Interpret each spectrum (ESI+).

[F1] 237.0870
74.0239 4 C2H4NO2+ loss of C9H9NO2
94.0653 5 C6H8N+ loss of C5H5NO4
118.0651 6 C8H8N+ loss of C3H5NO4
130.0651 5 C9H8N+ loss of C2H5NO4
136.0758 10 C8H10NO+ loss of C3H3NO3
146.0601 100 C9H8NO+ loss of C2H5NO3
157.0762 16 C10H9N2+ loss of CH4O4
174.0550 7 C10H8NO2+ loss of CH5NO2
192.0654 6 C10H10NO3+ loss of CH3NO
203.0816 18
Result: Ion C11H13N2O4+, likely [M+H]+ of C11H12N2O4; structure open. Estimated probability 0.96. Elutes at 0.5 min.
Candidates for C11H12N2O4 [M+H]+, with the chance of each: O=C(O)C1CC2(OO)c3ccccc3NC2N1 0.22; NC(CC12OOC1Nc1ccccc12)C(=O)O 0.11; Formylkynurenine, NC(CC(=O)c1ccccc1NC=O)C(=O)O 0.08; O=C(O)C1CC2c3ccccc3N(O)C2(O)N1 0.07; 2-amino-3-[(3S)-3-hydroperoxyindol-3-yl]propanoic acid, NC(CC1(OO)C=Nc2ccccc21)C(=O)O 0.06; not listed 0.46

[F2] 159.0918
55.9349 18
72.9374 7
90.9477 7
113.9637 23
118.0652 14 C8H8N+ loss of C2H3N
128.9508 17
130.0652 18 C9H8N+ loss of CH3N
131.9743 13
132.0808 73 C9H10N+ loss of HCN
135.9454 8
142.0652 10 C10H8N+ loss of NH3
146.9614 14
153.9560 7
159.0919 100 C10H11N2+ precursor
Result: Ion formula C10H11N2+; adduct and structure open. Estimated probability 0.96. Elutes at 0.9 min.

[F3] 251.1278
80.9482 17
153.0548 10 C8H9O3+ loss of C6H10O
209.1176 100 C12H17O3+ loss of C2H2O
210.1205 6
Result: Ion formula C14H19O4+; adduct and structure open. Estimated probability 1.00. Elutes at 5.2 min.
Candidates, with the chance of each: CCCCCc1oc(CCC(=O)O)c(C(=O)O)c1C as [M+H-H2O]+ 0.12; (7-methoxy-2,2-dimethyl-3,4-dihydrochromen-6-yl) acetate, COc1cc2c(cc1OC(C)=O)CCC(C)(C)O2 as [M+H]+ 0.10; not listed 0.78

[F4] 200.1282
55.0548 36 C4H7+ loss of C6H11NO3
55.9349 11
76.0396 100 C2H6NO2+ loss of C8H12O
81.0702 10 C6H9+ loss of C4H9NO3
83.0857 24 C6H11+ loss of C4H7NO3
97.1013 87 C7H13+ loss of C3H5NO3
107.0856 10 C8H11+ loss of C2H7NO3
125.0962 53 C8H13O+ loss of C2H5NO2
128.9508 46
135.9454 16
146.9614 35
153.9561 12
158.9615 16
200.1278 27 C10H18NO3+ precursor
Result: Ion formula C10H18NO3+; adduct and structure open. Class: Carboxylic acids and derivatives. Estimated probability 1.00. Elutes at 3.5 min.

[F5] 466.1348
85.0286 11 C4H5O2+
107.0492 6 C7H7O+
113.0234 5 C5H5O3+
123.0442 12 C7H7O2+
131.0339 5 C5H7O4+
141.0184 6 C6H5O4+
159.0291 5 C6H7O5+
179.0340 7 C9H7O4+
255.0648 6 C15H11O4+
273.0757 100 C15H13O5+ loss of C6H11NO6
274.0793 9
Result: Ion C21H24NO11+, likely [M+NH4]+ of C21H20O11; structure open. Estimated probability 1.00. Elutes at 3.2 min.

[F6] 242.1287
53.0392 10 C4H5+ loss of C10H11N3O
77.0388 5 C6H5+ loss of C8H11N3O
95.0492 90 C6H7O+ loss of C8H9N3
104.0495 6 C7H6N+ loss of C7H10N2O
105.0448 26 C6H5N2+ loss of C8H11NO
107.0607 6 C6H7N2+ loss of C8H9NO
122.0601 6 C7H8NO+ loss of C7H8N2
124.0633 5
137.0837 9
139.0867 38 C7H11N2O+ loss of C7H5N
225.1030 5 C14H13N2O+ loss of NH3
227.1058 4
242.1289 100 C14H16N3O+ precursor
Result: Ion C14H16N3O+, likely [M+H]+ of C14H15N3O; structure open. Class: Benzene and substituted derivatives. Estimated probability 0.99. Elutes at 5.6 min.
Candidates for C14H15N3O [M+H]+, with the chance of each: 2-methoxy-5-methyl-4-phenyldiazenylaniline, COc1cc(N=Nc2ccccc2)c(C)cc1N 0.46; 5-methoxy-2-methyl-4-phenyldiazenylaniline, COc1cc(N)c(C)cc1N=Nc1ccccc1 0.09; 5-methoxy-2-methyl-3-phenyldiazenylaniline, COc1cc(N)c(C)c(N=Nc2ccccc2)c1 0.04; not listed 0.41

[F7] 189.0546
88.9528 15
142.1596 12
147.0449 5 C9H7O2+ loss of C2H2O
161.0599 100 C10H9O2+ loss of CO
166.0000 5
189.0549 85 C11H9O3+ precursor
Result: Ion formula C11H9O3+; adduct and structure open. Estimated probability 0.99. Elutes at 3.5 min.

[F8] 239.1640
67.0546 6 C5H7+ loss of C9H16O3
89.0599 16
95.0856 9 C7H11+ loss of C7H12O3
105.0700 12 C8H9+ loss of C6H14O3
119.0858 20 C9H11+ loss of C5H12O3
123.0805 11 C8H11O+ loss of C6H12O2
133.0860 6
133.1011 9 C10H13+ loss of C4H10O3
151.0755 19 C9H11O2+ loss of C5H12O
165.0913 7 C10H13O2+ loss of C4H10O
175.1485 32 C13H19+ loss of CH2O2 + H2O
193.1588 66 C13H21O+ loss of CH2O2
203.1428 11 C14H19O+ loss of 2 H2O
221.1539 100 C14H21O2+ loss of H2O
Result: Ion C14H23O3+, likely [M+H]+ of C14H22O3; structure open. Estimated probability 0.99. Elutes at 4.8 min.
Candidates for C14H22O3 [M+H]+, with the chance of each: 3,4-Dimethyl-5-pentyl-2-furanpropanoic acid, CCCCCc1oc(CCC(=O)O)c(C)c1C 0.24; not listed 0.76
